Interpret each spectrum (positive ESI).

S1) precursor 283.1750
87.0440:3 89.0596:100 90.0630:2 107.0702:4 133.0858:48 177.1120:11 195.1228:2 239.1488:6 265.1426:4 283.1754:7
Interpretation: Hexaethylene glycol, C12H26O7, [M+H]+, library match (level 2). SMILES OCCOCCOCCOCCOCCOCCO Stereochemistry is not determined. Observed at 74 s.

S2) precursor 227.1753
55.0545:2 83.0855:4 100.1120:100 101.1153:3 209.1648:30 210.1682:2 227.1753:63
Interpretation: Composition C12H23N2O2+; not identified further. Estimated probability 1.00. Observed at 66 s.

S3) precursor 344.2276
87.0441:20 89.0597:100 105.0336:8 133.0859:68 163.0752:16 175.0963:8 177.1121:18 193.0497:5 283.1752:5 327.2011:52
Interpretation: [M+NH4]+ of C14H30O8: heptaethylene glycol, OCCOCCOCCOCCOCCOCCOCCO. Likely class: Organooxygen compounds. Estimated probability 0.94. Observed at 70 s.
Candidates for C14H30O8 [M+NH4]+, with the chance of each: 94% heptaethylene glycol, OCCOCCOCCOCCOCCOCCOCCO | 6% something else

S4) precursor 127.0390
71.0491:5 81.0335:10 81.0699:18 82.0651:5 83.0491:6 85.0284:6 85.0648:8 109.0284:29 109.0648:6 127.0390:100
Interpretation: Composition C6H7O3+; not identified further. Estimated probability 1.00. Observed at 71 s.

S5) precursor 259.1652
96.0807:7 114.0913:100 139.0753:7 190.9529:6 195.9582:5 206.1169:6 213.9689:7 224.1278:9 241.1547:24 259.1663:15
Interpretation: Ion C12H23N2O4+, likely [M+H]+ of C12H22N2O4; structure open. Estimated probability 0.95. Observed at 72 s.
Candidates for C12H22N2O4 [M+H]+, with the chance of each: 15% NC(=O)CCCCCNC(=O)CCCCC(=O)O (in silico) | 85% something else

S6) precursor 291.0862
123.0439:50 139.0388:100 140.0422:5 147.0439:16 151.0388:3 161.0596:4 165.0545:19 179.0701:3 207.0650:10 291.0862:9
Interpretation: Neutral formula C15H14O6 ([M+H]+); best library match epicatechin, SMILES c1cc(O)c(O)cc1C1Oc2cc(O)cc(O)c2CC1O. Alternative with the same formula: 3`,4,4`,5,7-Pentahydroxyflavan (Oc1cc(O)c2c(c1)OC(c1ccc(O)c(O)c1)CC2O). Observed at 83 s.

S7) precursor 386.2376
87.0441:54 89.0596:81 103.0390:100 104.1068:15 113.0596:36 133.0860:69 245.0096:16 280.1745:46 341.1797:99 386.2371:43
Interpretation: Composition C16H36NO9+; not identified further. Estimated probability 0.94. Observed at 55 s.

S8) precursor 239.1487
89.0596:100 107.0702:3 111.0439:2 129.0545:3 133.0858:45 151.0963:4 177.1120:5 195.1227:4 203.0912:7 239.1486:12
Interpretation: Composition C10H23O6+; not identified further. Likely class: Organooxygen compounds. May be an in-source fragment. Estimated probability 1.00. Observed at 47 s.

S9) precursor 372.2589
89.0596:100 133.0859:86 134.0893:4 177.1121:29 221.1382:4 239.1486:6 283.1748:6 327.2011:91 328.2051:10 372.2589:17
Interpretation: Ion C16H38NO8+, likely [M+NH4]+ of C16H34O8; structure open. Estimated probability 0.95. Observed at 79 s.
Candidates for C16H34O8 [M+NH4]+, with the chance of each: 20% CCOCCOCCOCCOCCOCCOCCOCCO | 80% something else

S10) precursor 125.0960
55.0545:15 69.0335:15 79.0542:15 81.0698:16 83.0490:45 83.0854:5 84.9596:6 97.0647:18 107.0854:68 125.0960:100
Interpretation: Composition C8H13O+; not identified further. Estimated probability 1.00. Observed at 48 s.

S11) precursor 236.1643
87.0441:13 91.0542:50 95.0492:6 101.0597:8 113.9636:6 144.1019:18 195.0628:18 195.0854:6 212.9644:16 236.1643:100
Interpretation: Composition C14H22NO2+; not identified further. Estimated probability 0.93. Observed at 70 s.

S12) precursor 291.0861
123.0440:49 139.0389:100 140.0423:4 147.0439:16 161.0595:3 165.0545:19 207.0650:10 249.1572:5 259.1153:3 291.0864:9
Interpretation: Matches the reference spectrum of epicatechin. Formula C15H14O6, ion [M+H]+, structure Oc1cc(O)c2c(c1)OC(c1ccc(O)c(O)c1)C(O)C2. Ambiguous: 3`,4,4`,5,7-Pentahydroxyflavan (Oc1cc(O)c2c(c1)OC(c1ccc(O)c(O)c1)CC2O) fits too. Observed at 62 s.

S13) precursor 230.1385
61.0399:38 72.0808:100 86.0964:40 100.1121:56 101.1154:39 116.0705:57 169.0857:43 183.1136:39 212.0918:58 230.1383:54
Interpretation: Composition C11H20NO4+; not identified further. Estimated probability 1.00. Observed at 56 s.

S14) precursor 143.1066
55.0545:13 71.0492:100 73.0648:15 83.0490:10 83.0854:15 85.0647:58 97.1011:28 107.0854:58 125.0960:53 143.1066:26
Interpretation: Ion C8H15O2+, likely [M+H]+ of C8H14O2; structure open. Estimated probability 0.89. Observed at 47 s.

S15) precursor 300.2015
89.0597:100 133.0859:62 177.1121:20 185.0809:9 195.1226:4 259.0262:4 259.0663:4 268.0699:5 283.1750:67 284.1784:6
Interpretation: [M+NH4]+ of C12H26O7: Hexaethylene glycol, OCCOCCOCCOCCOCCOCCO. Likely class: Organooxygen compounds. Estimated probability 0.93. Observed at 75 s.
Candidates for C12H26O7 [M+NH4]+, with the chance of each: 93% Hexaethylene glycol, OCCOCCOCCOCCOCCOCCO | 7% something else

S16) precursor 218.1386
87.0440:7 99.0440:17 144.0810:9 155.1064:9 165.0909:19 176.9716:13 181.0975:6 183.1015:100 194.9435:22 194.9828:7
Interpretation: Ion C10H20NO4+, likely [M+NH4]+ of C10H16O4; structure open. Estimated probability 0.98. Observed at 66 s.

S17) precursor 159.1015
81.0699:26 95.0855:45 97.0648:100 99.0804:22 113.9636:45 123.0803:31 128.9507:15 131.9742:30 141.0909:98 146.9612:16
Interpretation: Ion C8H15O3+, likely [M+H]+ of C8H14O3; structure open. Estimated probability 0.96. Observed at 65 s.

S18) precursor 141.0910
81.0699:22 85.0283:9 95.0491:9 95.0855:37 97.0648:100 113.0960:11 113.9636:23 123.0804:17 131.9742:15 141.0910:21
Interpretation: Composition C8H13O2+; not identified further. Estimated probability 1.00. Observed at 65 s.
Candidates for C8H12O2 [M+H]+, with the chance of each: 23% ethenyl hex-2-enoate, C=COC(=O)C=CCCC | 7% 6-ethenoxyhex-1-en-3-one, C=COCCCC(=O)C=C | 5% CCCC=CC(=O)CC=O (in silico) | 4% 5-oxooct-6-enal, CC=CC(=O)CCCC=O | 4% ethenyl 4-methylpent-2-enoate, C=COC(=O)C=CC(C)C | 57% something else

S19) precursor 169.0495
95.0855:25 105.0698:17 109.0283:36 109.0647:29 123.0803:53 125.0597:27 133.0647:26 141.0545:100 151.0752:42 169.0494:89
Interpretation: Ion C8H9O4+, likely [M+H]+ of C8H8O4; structure open. Estimated probability 0.96. Observed at 49 s.
Candidates for C8H8O4 [M+H]+, with the chance of each: 18% 2,6-Dimethoxyquinone, COC1=CC(=O)C=C(OC)C1=O | 14% 2,5-Dimethoxy-1,4-benzoquinone, COC1=CC(=O)C(OC)=CC1=O | 5% 4,5-dimethoxycyclohexa-3,5-diene-1,2-dione, COC1=CC(=O)C(=O)C=C1OC | 4% 3,5-dimethoxycyclohexa-3,5-diene-1,2-dione, COC1=CC(=O)C(=O)C(OC)=C1 | 59% something else

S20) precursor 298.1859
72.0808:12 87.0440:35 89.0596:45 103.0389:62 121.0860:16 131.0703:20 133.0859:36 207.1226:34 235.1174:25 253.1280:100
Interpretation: Ion C12H28NO7+, likely [M+NH4]+ of C12H24O7; structure open. Likely class: Carboxylic acids and derivatives. Estimated probability 0.94. Observed at 54 s.
Candidates for C12H24O7 [M+NH4]+, with the chance of each: 48% CCOC(=O)COCCOCCOCCOCCO | 52% something else

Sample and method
Acquired on: Q Exactive
Run type: pooled QC
Method: C18 positive ESI Q Exactive Plus
Study: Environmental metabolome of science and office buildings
